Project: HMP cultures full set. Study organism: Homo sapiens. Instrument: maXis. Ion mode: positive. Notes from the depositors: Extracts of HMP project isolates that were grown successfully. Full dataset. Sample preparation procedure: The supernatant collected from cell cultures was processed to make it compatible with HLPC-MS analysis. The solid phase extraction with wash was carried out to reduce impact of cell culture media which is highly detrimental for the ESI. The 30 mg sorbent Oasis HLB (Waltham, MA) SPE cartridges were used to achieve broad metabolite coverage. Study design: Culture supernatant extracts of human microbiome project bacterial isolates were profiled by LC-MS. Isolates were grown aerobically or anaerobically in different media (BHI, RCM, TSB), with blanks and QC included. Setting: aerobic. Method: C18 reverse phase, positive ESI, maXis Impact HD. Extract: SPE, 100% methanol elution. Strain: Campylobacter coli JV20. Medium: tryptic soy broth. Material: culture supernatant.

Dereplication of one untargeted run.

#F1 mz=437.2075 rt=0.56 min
peak_list = [(136.0720, 21, "C3H10N3O3+"), (203.1020, 100, "C8H15N2O4+"), (204.1052, 7), (207.1128, 15, "C11H15N2O2+"), (235.1086, 4, "C12H15N2O3+")]
-> Ion C20H29N4O7+, likely [M+H]+ of C20H28N4O7; structure open. Likely class: Polypeptides.
Chance of each structure for C20H28N4O7 [M+H]+: CC(N)C(=O)NC(Cc1ccc(O)cc1)C(=O)N1CCCC1C(=O)NC(CO)C(=O)O (in silico): 0.21; something else: 0.79

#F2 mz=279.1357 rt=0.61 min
peak_list = [(91.0479, 13), (114.0504, 4), (116.0661, 75), (119.0449, 16, "C3H7N2O3+ loss of C11H12O"), (136.0719, 100), (137.0759, 9), (279.1353, 25, "precursor")]
-> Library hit: tyrosyl-proline; C14H18N2O4; [M+H]+; NC(Cc1ccc(O)cc1)C(=O)N1CCCC1C(=O)O. A positional isomer or stereoisomer could give the same spectrum.

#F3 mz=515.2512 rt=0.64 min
peak_list = [(127.0826, 6), (141.0991, 5), (155.0791, 6), (186.1225, 12, "C8H16N3O2+"), (214.1180, 8, "C9H16N3O3+"), (302.1367, 100, "C17H20NO4+"), (303.1387, 12)]
-> Ion C21H35N6O9+, likely [M+H]+ of C21H34N6O9; structure open. Likely class: Carboxylic acids and derivatives.
Chance of each structure for C21H34N6O9 [M+H]+: CC(C)C(NC(=O)C(N)CC(N)=O)C(=O)N1CCCC1C(=O)NCC(=O)NC(CCC(=O)O)C(=O)O (in silico): 0.21; something else: 0.79

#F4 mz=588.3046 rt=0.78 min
peak_list = [(115.0453, 10), (157.0567, 12), (174.0853, 11), (185.0536, 13), (187.1069, 100, "C8H15N2O3+"), (188.1089, 8), (198.0868, 10, "C8H12N3O3+"), (202.0814, 43), (268.0954, 11), (285.1216, 44, "C16H17N2O3+"), (286.1077, 8), (303.1324, 43), (356.1922, 7), (374.2071, 10, "C20H28N3O4+"), (384.1920, 70, "C21H26N3O4+"), (385.1838, 16), (402.2023, 52, "C21H28N3O5+ loss of C3H14N4O5"), (403.1971, 15, "C19H31O9+ loss of C5H11N7O")]
-> Ion C24H42N7O10+, likely [M+H]+ of C24H41N7O10; structure open. Likely class: Carboxylic acids and derivatives.

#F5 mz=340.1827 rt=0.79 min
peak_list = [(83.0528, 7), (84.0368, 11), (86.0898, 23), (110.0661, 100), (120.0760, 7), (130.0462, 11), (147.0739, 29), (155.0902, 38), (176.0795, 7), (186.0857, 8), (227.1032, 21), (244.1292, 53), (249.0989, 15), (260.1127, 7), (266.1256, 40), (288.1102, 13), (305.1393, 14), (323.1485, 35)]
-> Unassigned.

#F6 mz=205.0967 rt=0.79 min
peak_list = [(118.0605, 14), (132.0769, 6), (143.0692, 6), (144.0771, 10), (146.0569, 30), (159.0895, 8), (188.0697, 100, "C11H10NO2+ loss of NH3"), (189.0730, 11), (205.0965, 5, "precursor")]
-> [M+H]+, C11H12N2O2, NC(Cc1c[nH]c2ccccc12)C(=O)O, Tryptophan [level 2] Could also be O=C(O)CNCc1c[nH]c2ccccc12.

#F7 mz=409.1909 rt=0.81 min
peak_list = [(118.0608, 10, "C3H8N3O2+"), (132.0774, 5), (143.0684, 5), (144.0775, 8), (146.0571, 31), (159.0899, 8), (170.0589, 4, "C11H8NO+"), (188.0696, 100, "C11H10NO2+"), (189.0726, 13), (205.0966, 53, "C11H13N2O2+"), (206.0983, 5)]
-> Ion formula C22H25N4O4+; adduct and structure open.

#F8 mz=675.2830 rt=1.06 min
peak_list = [(157.0929, 6), (185.0890, 6), (199.0687, 5), (217.0800, 7), (235.0911, 10, "C8H15N2O6+"), (245.0744, 9), (332.1445, 100), (333.1473, 15), (344.1452, 4, "C14H22N3O7+"), (675.2826, 15, "precursor")]
-> Ion C27H43N6O14+, likely [M+H]+ of C27H42N6O14; structure open. Likely class: Polypeptides.

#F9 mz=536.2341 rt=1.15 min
peak_list = [(116.0648, 17), (119.0440, 7, "C3H7N2O3+"), (136.0707, 100, "C3H10N3O3+"), (137.0737, 6), (147.0398, 6, "C4H7N2O4+"), (181.0937, 35), (202.0819, 7, "C7H12N3O4+"), (227.1001, 74), (245.1110, 36), (258.1063, 9, "C10H16N3O5+"), (264.1323, 7, "C13H18N3O3+"), (275.1010, 8, "C14H15N2O4+"), (292.1277, 87, "C14H18N3O4+"), (293.1302, 16), (404.1435, 9, "C19H22N3O7+ loss of C5H12N2O2"), (421.1717, 88, "C19H25N4O7+ loss of C5H9NO2"), (422.1737, 19), (536.2338, 17, "precursor")]
-> Ion C24H34N5O9+, likely [M+H]+ of C24H33N5O9; structure open.
Chance of each structure for C24H33N5O9 [M+H]+: NC(=O)CCC(NC(=O)C(N)Cc1ccc(O)cc1)C(=O)NC(CCC(=O)O)C(=O)N1CCCC1C(=O)O (in silico): 0.23; something else: 0.77

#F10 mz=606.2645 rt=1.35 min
peak_list = [(102.0481, 10), (140.0648, 11), (199.0671, 8), (203.1003, 23), (217.0804, 43, "C8H13N2O5+"), (227.0644, 7), (231.0962, 23, "C9H15N2O5+"), (243.1352, 8), (245.0758, 40, "C9H13N2O6+"), (358.1649, 7), (376.1728, 76), (377.1800, 8), (447.1743, 8), (457.1585, 8), (475.1686, 55), (476.1747, 10), (588.2520, 20, "C24H38N5O12+ loss of H2O"), (606.2641, 100, "precursor")]
-> Ion C24H40N5O13+, likely [M+H]+ of C24H39N5O13; structure open.

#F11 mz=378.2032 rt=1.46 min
peak_list = [(91.0466, 5), (116.0654, 78), (117.0665, 4), (119.0446, 5, "C3H7N2O3+"), (136.0713, 100, "C3H10N3O3+"), (137.0750, 8), (215.1376, 5, "C10H19N2O3+ loss of C9H9NO2"), (235.1428, 72, "C13H19N2O2+ loss of C6H9NO3"), (236.1446, 5), (263.1396, 26, "C14H19N2O3+ loss of C5H9NO2"), (264.1406, 5)]
-> Ion C19H28N3O5+, likely [M+H]+ of C19H27N3O5; structure open. Likely class: Carboxylic acids and derivatives.
Chance of each structure for C19H27N3O5 [M+H]+: Tyr-Val-Pro, CC(C)C(NC(=O)C(N)Cc1ccc(O)cc1)C(=O)N1CCCC1C(=O)O: 0.15; Val-Tyr-Pro, CC(C)C(N)C(=O)NC(Cc1ccc(O)cc1)C(=O)N1CCCC1C(=O)O: 0.07; something else: 0.78

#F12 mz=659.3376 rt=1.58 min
peak_list = [(86.0885, 5), (132.0724, 5), (171.1094, 10), (226.0819, 5), (243.1065, 7), (247.0696, 4), (258.1077, 6), (259.0922, 5), (276.1182, 4), (355.1252, 5), (373.1306, 5, "C9H21N6O10+"), (384.2249, 11), (390.1638, 13), (489.2395, 4), (495.2640, 4), (512.2873, 11), (642.3156, 11), (659.3373, 100, "precursor")]
-> Ion C27H47N8O11+, likely [M+H]+ of C27H46N8O11; structure open.

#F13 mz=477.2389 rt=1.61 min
peak_list = [(150.0516, 11), (151.0595, 16, "C5H11O5+"), (157.0928, 11), (168.0617, 7, "C3H10N3O5+"), (214.0511, 22), (229.1536, 100, "C11H21N2O3+"), (230.1545, 10), (249.0890, 38), (477.2390, 6, "precursor")]
-> Ion formula C20H37N4O7S+; adduct and structure open. Likely class: Polypeptides.

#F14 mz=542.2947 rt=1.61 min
peak_list = [(84.0352, 5), (86.0895, 9), (130.0447, 8), (140.0777, 5), (141.0592, 6), (147.0716, 10), (158.0890, 8), (168.0731, 10), (186.0842, 11), (230.1149, 10, "C10H12N7+"), (236.1374, 5), (244.1279, 100, "C10H18N3O4+"), (245.1320, 10), (299.1709, 13), (331.1620, 9), (524.2916, 5), (525.2681, 4, "C23H37N6O8+ loss of NH3"), (542.2956, 15, "precursor")]
-> Ion C23H40N7O8+, likely [M+H]+ of C23H39N7O8; structure open. Likely class: Polypeptides.

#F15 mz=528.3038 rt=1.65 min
peak_list = [(86.0894, 8), (171.1101, 5), (183.1467, 32), (199.1047, 6), (211.1420, 30), (212.1442, 4), (217.1167, 75, "C9H17N2O4+"), (218.1221, 9), (244.1301, 18), (244.1636, 4, "C11H22N3O3+"), (312.1925, 85), (313.1947, 14), (318.1663, 49, "C13H24N3O6+"), (319.1705, 9), (341.2217, 9, "C21H29N2O2+ loss of C3H13N3O6"), (510.2939, 10, "C24H40N5O7+ loss of H2O"), (525.3411, 4), (528.3028, 100, "precursor")]
-> Ion C24H42N5O8+, likely [M+H]+ of C24H41N5O8; structure open.
Chance of each structure for C24H41N5O8 [M+H]+: CCC(C)C(NC(=O)C1CCCN1)C(=O)NC(C(=O)N1CCCC1C(=O)NC(C(=O)O)C(C)O)C(C)O (in silico): 0.08; CC(C)CC(NC(=O)C1CCCN1)C(=O)NC(C(=O)N1CCCC1C(=O)NC(C(=O)O)C(C)O)C(C)O (in silico): 0.05; something else: 0.87

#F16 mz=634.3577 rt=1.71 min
peak_list = [(84.0732, 6), (129.0973, 21), (130.0483, 8), (136.0709, 7, "C3H10N3O3+"), (147.0723, 8), (210.1593, 4, "C11H20N3O+"), (244.1283, 85), (245.1250, 8), (256.1650, 4, "C12H22N3O3+"), (292.1670, 8), (343.1941, 7), (391.2348, 16), (392.2356, 5), (634.3583, 100, "precursor")]
-> Ion C30H48N7O8+, likely [M+H]+ of C30H47N7O8; structure open. Likely class: Carboxylic acids and derivatives.
Chance of each structure for C30H47N7O8 [M+H]+: CC(C)C(NC(=O)C(CCCCN)NC(=O)C(N)Cc1ccc(O)cc1)C(=O)N1CCCC1C(=O)NC(CCC(N)=O)C(=O)O (in silico): 0.21; CC(C)C(NC(=O)C(Cc1ccc(O)cc1)NC(=O)C(N)CCCCN)C(=O)N1CCCC1C(=O)NC(CCC(N)=O)C(=O)O (in silico): 0.04; something else: 0.75

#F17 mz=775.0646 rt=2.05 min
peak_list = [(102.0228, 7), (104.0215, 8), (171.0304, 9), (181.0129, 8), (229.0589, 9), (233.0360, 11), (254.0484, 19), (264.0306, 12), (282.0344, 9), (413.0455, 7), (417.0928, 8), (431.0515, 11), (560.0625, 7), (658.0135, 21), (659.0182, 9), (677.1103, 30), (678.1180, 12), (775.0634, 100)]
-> No annotation.

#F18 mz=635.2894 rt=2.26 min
peak_list = [(118.0773, 10, "C4H9FN3+"), (136.0675, 63, "C4H8F2N3+"), (137.0718, 5), (181.0900, 28, "C5H11F2N4O+"), (202.0785, 4, "C8H10F2N3O+"), (209.0847, 8, "C6H11F2N4O2+"), (215.1320, 100, "C6H17F2N4O2+"), (216.1351, 7), (275.0948, 5), (292.1221, 42), (293.1233, 7), (326.1629, 20), (341.1715, 4), (344.1739, 46), (345.1760, 11), (421.1618, 92), (422.1657, 19), (635.2885, 44, "precursor")]
-> Level 4: C32H36F2N8O4 | [M+H]+.
